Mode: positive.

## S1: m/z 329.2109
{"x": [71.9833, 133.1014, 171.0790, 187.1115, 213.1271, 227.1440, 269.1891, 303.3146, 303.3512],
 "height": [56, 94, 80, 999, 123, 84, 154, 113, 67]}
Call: Ion C21H29O3+, likely [M+H]+ of C21H28O3; structure open. Likely class: Prenol lipids. Estimated probability 0.96. RT = 356 s.
Possible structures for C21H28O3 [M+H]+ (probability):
- methyl 7-oxodehydroabietate, COC(=O)C1(C)CCCC2(C)c3ccc(C(C)C)cc3C(=O)CC12: 0.49
- COC(=O)C1(C)CCCC2(C)c3cc(O)c(C(C)C)cc3C=CC12: 0.14
- C=C(C)c1cc(O)cc2c1CCC1C(C)(C(=O)OC)CCCC21C: 0.06
- not listed: 0.31
Assigned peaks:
- 227.1440 = C16H19O+
- 213.1271 = C15H17O+
- 187.1115 = C13H15O+
- 133.1014 = C10H13+

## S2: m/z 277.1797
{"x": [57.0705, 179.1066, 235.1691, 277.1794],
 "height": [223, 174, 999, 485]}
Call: Ion formula C17H25O3+; adduct and structure open. Estimated probability 0.99. RT = 344 s.
Assigned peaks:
- 277.1794 = C17H25O3+ precursor
- 235.1691 = C15H23O2+ (C2H2O lost)
- 179.1066 = C11H15O2+ (C6H10O lost)
- 57.0705 = C4H9+

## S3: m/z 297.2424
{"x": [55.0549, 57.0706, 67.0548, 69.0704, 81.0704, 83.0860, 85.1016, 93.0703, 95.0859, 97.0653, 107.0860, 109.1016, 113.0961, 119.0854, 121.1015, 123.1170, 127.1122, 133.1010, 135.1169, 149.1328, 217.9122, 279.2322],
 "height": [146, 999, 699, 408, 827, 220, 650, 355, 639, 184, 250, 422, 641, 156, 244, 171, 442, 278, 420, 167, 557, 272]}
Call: Ion formula C18H33O3+; adduct and structure open. Estimated probability 1.00. RT = 327 s.
Assigned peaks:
- 279.2322 = C18H31O2+ (H2O lost)
- 149.1328 = C11H17+
- 135.1169 = C10H15+
- 133.1010 = C10H13+
- 127.1122 = C8H15O+
- 123.1170 = C9H15+
- 121.1015 = C9H13+
- 119.0854 = C9H11+
- 113.0961 = C7H13O+
- 109.1016 = C8H13+
- 107.0860 = C8H11+
- 97.0653 = C6H9O+
- 95.0859 = C7H11+
- 93.0703 = C7H9+
- 85.1016 = C6H13+
- 83.0860 = C6H11+
- 81.0704 = C6H9+
- 69.0704 = C5H9+
- 67.0548 = C5H7+
- 57.0706 = C4H9+
- 55.0549 = C4H7+

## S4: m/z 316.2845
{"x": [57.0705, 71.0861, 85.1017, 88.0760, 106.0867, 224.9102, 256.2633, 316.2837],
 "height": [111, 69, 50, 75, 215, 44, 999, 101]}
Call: Ion formula C18H38NO3+; adduct and structure open. Estimated probability 1.00. RT = 317 s.
Assigned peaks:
- 316.2837 = C18H38NO3+ precursor
- 256.2633 = C16H34NO+ (C2H4O2 lost)
- 106.0867 = C4H12NO2+
- 88.0760 = C4H10NO+
- 85.1017 = C6H13+
- 71.0861 = C5H11+
- 57.0705 = C4H9+

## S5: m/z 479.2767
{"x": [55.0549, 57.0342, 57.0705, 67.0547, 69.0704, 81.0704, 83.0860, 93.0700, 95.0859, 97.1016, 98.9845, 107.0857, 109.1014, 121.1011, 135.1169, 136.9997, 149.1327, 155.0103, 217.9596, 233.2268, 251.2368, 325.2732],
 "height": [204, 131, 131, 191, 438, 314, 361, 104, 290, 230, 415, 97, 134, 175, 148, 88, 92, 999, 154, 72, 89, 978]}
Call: Ion formula C23H44O8P+; adduct and structure open. Likely class: Glycerophospholipids. Estimated probability 0.91. RT = 337 s.
Assigned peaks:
- 325.2732 = C20H37O3+
- 251.2368 = C17H31O+
- 233.2268 = C17H29+
- 155.0103 = C3H8O5P+
- 149.1327 = C11H17+
- 136.9997 = C3H6O4P+
- 135.1169 = C10H15+
- 121.1011 = C9H13+
- 109.1014 = C8H13+
- 107.0857 = C8H11+
- 98.9845 = H4O4P+
- 97.1016 = C7H13+
- 95.0859 = C7H11+
- 93.0700 = C7H9+
- 83.0860 = C6H11+
- 81.0704 = C6H9+
- 69.0704 = C5H9+
- 67.0547 = C5H7+
- 57.0705 = C4H9+
- 57.0342 = C3H5O+
- 55.0549 = C4H7+

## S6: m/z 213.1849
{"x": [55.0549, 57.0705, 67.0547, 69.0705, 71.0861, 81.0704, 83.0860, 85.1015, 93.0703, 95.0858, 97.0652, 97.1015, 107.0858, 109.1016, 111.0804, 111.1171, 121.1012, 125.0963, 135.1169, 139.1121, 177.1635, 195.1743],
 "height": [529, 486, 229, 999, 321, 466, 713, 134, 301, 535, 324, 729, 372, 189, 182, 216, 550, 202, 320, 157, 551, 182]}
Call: Ion formula C13H25O2+; adduct and structure open. Estimated probability 1.00. RT = 348 s.
Possible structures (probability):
- 13-Hydroxytridecanoic acid, O=C(O)CCCCCCCCCCCCO as [M+H-H2O]+: 0.04
- delta-Tridecalactone, CCCCCCCCC1CCCC(=O)O1 as [M+H]+: 0.04
- 8-hydroxytridecanoic acid, CCCCCC(O)CCCCCCC(=O)O as [M+H-H2O]+: 0.03
- not listed: 0.89
Assigned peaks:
- 195.1743 = C13H23O+ (H2O lost)
- 177.1635 = C13H21+ (2 H2O lost)
- 139.1121 = C9H15O+ (C4H10O lost)
- 135.1169 = C10H15+ (C3H10O2 lost)
- 125.0963 = C8H13O+ (C5H12O lost)
- 111.1171 = C8H15+
- 111.0804 = C7H11O+
- 109.1016 = C8H13+
- 107.0858 = C8H11+
- 97.1015 = C7H13+
- 97.0652 = C6H9O+
- 95.0858 = C7H11+
- 93.0703 = C7H9+
- 85.1015 = C6H13+
- 83.0860 = C6H11+
- 81.0704 = C6H9+
- 71.0861 = C5H11+
- 69.0705 = C5H9+
- 67.0547 = C5H7+
- 57.0705 = C4H9+
- 55.0549 = C4H7+

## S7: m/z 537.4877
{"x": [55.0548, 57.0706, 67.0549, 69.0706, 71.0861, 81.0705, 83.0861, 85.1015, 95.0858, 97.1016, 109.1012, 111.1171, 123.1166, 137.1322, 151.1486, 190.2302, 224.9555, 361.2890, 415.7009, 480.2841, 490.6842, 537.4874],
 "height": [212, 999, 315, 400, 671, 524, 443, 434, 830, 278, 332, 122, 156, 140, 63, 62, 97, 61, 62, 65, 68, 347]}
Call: Best ion formula, uncertain: C34H65O4+. RT = 354 s.
Assigned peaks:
- 537.4874 = C34H65O4+ precursor
- 151.1486 = C11H19+
- 137.1322 = C10H17+
- 123.1166 = C9H15+
- 111.1171 = C8H15+
- 109.1012 = C8H13+
- 97.1016 = C7H13+
- 95.0858 = C7H11+
- 85.1015 = C6H13+
- 83.0861 = C6H11+
- 81.0705 = C6H9+
- 71.0861 = C5H11+
- 69.0706 = C5H9+
- 67.0549 = C5H7+
- 57.0706 = C4H9+
- 55.0548 = C4H7+

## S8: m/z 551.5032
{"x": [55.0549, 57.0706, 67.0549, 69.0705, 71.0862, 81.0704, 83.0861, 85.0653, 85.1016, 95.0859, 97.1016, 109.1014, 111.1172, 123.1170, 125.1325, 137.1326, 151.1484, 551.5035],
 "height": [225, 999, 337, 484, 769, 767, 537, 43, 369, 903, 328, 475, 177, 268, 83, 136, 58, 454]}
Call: Ion formula C35H67O4+; adduct and structure open. Likely class: Glycerolipids. Estimated probability 1.00. RT = 360 s.
Assigned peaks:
- 551.5035 = C35H67O4+ precursor
- 151.1484 = C11H19+
- 137.1326 = C10H17+
- 125.1325 = C9H17+
- 123.1170 = C9H15+
- 111.1172 = C8H15+
- 109.1014 = C8H13+
- 97.1016 = C7H13+
- 95.0859 = C7H11+
- 85.1016 = C6H13+
- 85.0653 = C5H9O+
- 83.0861 = C6H11+
- 81.0704 = C6H9+
- 71.0862 = C5H11+
- 69.0705 = C5H9+
- 67.0549 = C5H7+
- 57.0706 = C4H9+
- 55.0549 = C4H7+

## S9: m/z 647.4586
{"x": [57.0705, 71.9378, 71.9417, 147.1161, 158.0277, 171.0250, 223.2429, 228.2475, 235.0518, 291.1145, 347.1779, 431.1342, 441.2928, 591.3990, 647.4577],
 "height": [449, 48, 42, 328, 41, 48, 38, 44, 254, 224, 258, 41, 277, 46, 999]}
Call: Ion C42H64O3P+, likely [M+H]+ of C42H63O3P; structure open. Likely class: Benzene and substituted derivatives. Estimated probability 0.93. RT = 420 s.
Possible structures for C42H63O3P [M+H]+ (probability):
- Irgafos 168, CC(C)(C)c1ccc(OP(Oc2ccc(C(C)(C)C)cc2C(C)(C)C)Oc2ccc(C(C)(C)C)cc2C(C)(C)C)c(C(C)(C)C)c1: 0.30
- tris(3,5-ditert-butylphenyl) phosphite, CC(C)(C)c1cc(OP(Oc2cc(C(C)(C)C)cc(C(C)(C)C)c2)Oc2cc(C(C)(C)C)cc(C(C)(C)C)c2)cc(C(C)(C)C)c1: 0.07
- not listed: 0.63
Assigned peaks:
- 647.4577 = C42H64O3P+ precursor
- 347.1779 = C20H28O3P+
- 291.1145 = C16H20O3P+
- 235.0518 = C12H12O3P+
- 223.2429 = C16H31+
- 147.1161 = C11H15+
- 57.0705 = C4H9+

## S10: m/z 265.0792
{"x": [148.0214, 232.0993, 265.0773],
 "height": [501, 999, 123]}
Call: Ion C16H13N2S+, likely [M+H]+ of C16H12N2S; structure open. Estimated probability 0.97. RT = 320 s.
Possible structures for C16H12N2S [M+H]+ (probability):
- 2-(1H-indol-2-ylsulfanyl)-1H-indole, c1ccc2[nH]c(Sc3cc4ccccc4[nH]3)cc2c1: 0.18
- 3-(1H-indol-3-ylsulfanyl)-1H-indole, c1ccc2c(Sc3c[nH]c4ccccc34)c[nH]c2c1: 0.07
- 5-(1H-indol-5-ylsulfanyl)-1H-indole, c1cc2cc(Sc3ccc4[nH]ccc4c3)ccc2[nH]1: 0.04
- c1ccc2c(c1)NC1c3[nH]c4ccccc4c3SC21: 0.04
- 4-(1H-indol-4-ylsulfanyl)-1H-indole, c1cc(Sc2cccc3[nH]ccc23)c2cc[nH]c2c1: 0.03
- not listed: 0.64
Assigned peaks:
- 265.0773 = C16H13N2S+ precursor
- 232.0993 = C16H12N2+•
- 148.0214 = C8H6NS+

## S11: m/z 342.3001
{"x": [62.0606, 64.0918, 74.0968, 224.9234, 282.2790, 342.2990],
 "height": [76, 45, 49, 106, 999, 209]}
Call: Ion formula C20H40NO3+; adduct and structure open. Estimated probability 0.98. RT = 324 s.
Possible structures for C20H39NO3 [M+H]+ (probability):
- 2-(hexadecanoylamino)ethyl acetate, CCCCCCCCCCCCCCCC(=O)NCCOC(C)=O: 0.14
- 18-acetamidooctadecanoic acid, CC(=O)NCCCCCCCCCCCCCCCCCC(=O)O: 0.07
- not listed: 0.79
Assigned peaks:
- 342.2990 = C20H40NO3+ precursor
- 282.2790 = C18H36NO+ (C2H4O2 lost)
- 74.0968 = C4H12N+
- 62.0606 = C2H8NO+

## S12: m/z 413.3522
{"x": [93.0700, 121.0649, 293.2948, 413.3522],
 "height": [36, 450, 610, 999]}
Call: Ion C27H45N2O+, likely [M+H]+ of C27H44N2O; structure open. Likely class: Phenols. Estimated probability 0.74. RT = 351 s.
Assigned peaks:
- 413.3522 = C27H45N2O+ precursor
- 293.2948 = C19H37N2+
- 121.0649 = C8H9O+
- 93.0700 = C7H9+

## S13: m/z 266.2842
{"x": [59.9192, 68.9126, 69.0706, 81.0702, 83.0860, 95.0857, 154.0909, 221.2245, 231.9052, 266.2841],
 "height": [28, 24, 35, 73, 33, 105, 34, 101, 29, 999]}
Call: Ion formula C18H36N+; adduct and structure open. Estimated probability 0.99. RT = 317 s.
Assigned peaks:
- 266.2841 = C18H36N+ precursor
- 95.0857 = C7H11+
- 83.0860 = C6H11+
- 81.0702 = C6H9+
- 69.0706 = C5H9+

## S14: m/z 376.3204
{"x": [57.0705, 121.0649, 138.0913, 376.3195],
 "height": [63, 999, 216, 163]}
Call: C24H41NO2, [M+H]+, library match (level 2). SMILES c1cc(O)ccc1CCNC(=O)CCCCCCCCCCCCCCC Alternative with the same formula: N-(3-Methoxybenzyl)palmitamide. RT = 372 s.
Assigned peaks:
- 376.3195 = C24H42NO2+ precursor
- 138.0913 = C8H12NO+
- 121.0649 = C8H9O+
- 57.0705 = C4H9+

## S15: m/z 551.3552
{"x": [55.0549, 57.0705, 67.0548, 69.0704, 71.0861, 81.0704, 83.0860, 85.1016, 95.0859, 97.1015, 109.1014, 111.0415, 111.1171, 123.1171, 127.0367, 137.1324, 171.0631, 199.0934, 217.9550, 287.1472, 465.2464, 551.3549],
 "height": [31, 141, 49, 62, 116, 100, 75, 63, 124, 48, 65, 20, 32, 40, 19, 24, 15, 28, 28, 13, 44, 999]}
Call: Ion C29H52NaO8+, likely [M+Na]+ of C29H52O8; structure open. Likely class: Benzene and substituted derivatives. Estimated probability 0.99. RT = 352 s.
Possible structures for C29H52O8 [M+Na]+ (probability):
- CCCCCCC(C)(C)c1ccc(OCCOCCOCCOCCOCCOCCOCCO)cc1: 0.16
- not listed: 0.84
Assigned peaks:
- 551.3549 = C29H52NaO8+ precursor
- 465.2464 = C23H38NaO8+ (C6H14 lost)
- 287.1472 = C12H24NaO6+
- 199.0934 = C8H16NaO4+
- 171.0631 = C6H12NaO4+
- 137.1324 = C10H17+
- 127.0367 = C4H8NaO3+
- 123.1171 = C9H15+
- 111.1171 = C8H15+
- 111.0415 = C4H8NaO2+
- 109.1014 = C8H13+
- 97.1015 = C7H13+
- 95.0859 = C7H11+
- 85.1016 = C6H13+
- 83.0860 = C6H11+
- 81.0704 = C6H9+
- 71.0861 = C5H11+
- 69.0704 = C5H9+
- 67.0548 = C5H7+
- 57.0705 = C4H9+
- 55.0549 = C4H7+

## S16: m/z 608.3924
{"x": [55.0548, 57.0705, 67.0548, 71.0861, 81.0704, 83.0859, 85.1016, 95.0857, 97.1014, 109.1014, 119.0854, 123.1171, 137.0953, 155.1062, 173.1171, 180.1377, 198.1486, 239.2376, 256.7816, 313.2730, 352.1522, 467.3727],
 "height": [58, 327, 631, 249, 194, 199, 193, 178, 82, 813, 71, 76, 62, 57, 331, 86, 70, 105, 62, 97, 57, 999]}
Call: Ion formula C30H59NO9P+; adduct and structure open. Likely class: Glycerophospholipids. Estimated probability 0.99. RT = 358 s.
Assigned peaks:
- 467.3727 = C28H51O5+
- 352.1522 = C14H27NO7P+
- 313.2730 = C19H37O3+
- 239.2376 = C16H31O+
- 198.1486 = C11H20NO2+
- 180.1377 = C11H18NO+
- 173.1171 = C9H17O3+
- 155.1062 = C9H15O2+
- 137.0953 = C9H13O+
- 123.1171 = C9H15+
- 119.0854 = C9H11+
- 109.1014 = C8H13+
- 97.1014 = C7H13+
- 95.0857 = C7H11+
- 85.1016 = C6H13+
- 83.0859 = C6H11+
- 81.0704 = C6H9+
- 71.0861 = C5H11+
- 67.0548 = C5H7+
- 57.0705 = C4H9+
- 55.0548 = C4H7+

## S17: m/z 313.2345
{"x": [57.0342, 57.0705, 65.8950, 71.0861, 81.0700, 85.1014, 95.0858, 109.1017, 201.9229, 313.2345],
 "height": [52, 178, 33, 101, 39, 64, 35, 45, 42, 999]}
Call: Ion C16H34NaO4+, likely [M+Na]+ of C16H34O4; structure open. Likely class: Organooxygen compounds. Another ion of the same compound would help confirm this. Estimated probability 0.92. RT = 333 s.
Assigned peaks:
- 313.2345 = C16H34NaO4+ precursor
- 109.1017 = C8H13+
- 95.0858 = C7H11+
- 85.1014 = C6H13+
- 81.0700 = C6H9+
- 71.0861 = C5H11+
- 57.0705 = C4H9+
- 57.0342 = C3H5O+

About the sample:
Organism: Escherichia coli
Acquired on: Q Exactive HF
Preparation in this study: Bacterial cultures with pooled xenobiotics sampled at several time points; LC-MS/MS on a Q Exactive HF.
Sample metadata: method: Q Exactive HF; time: time point 8
Project: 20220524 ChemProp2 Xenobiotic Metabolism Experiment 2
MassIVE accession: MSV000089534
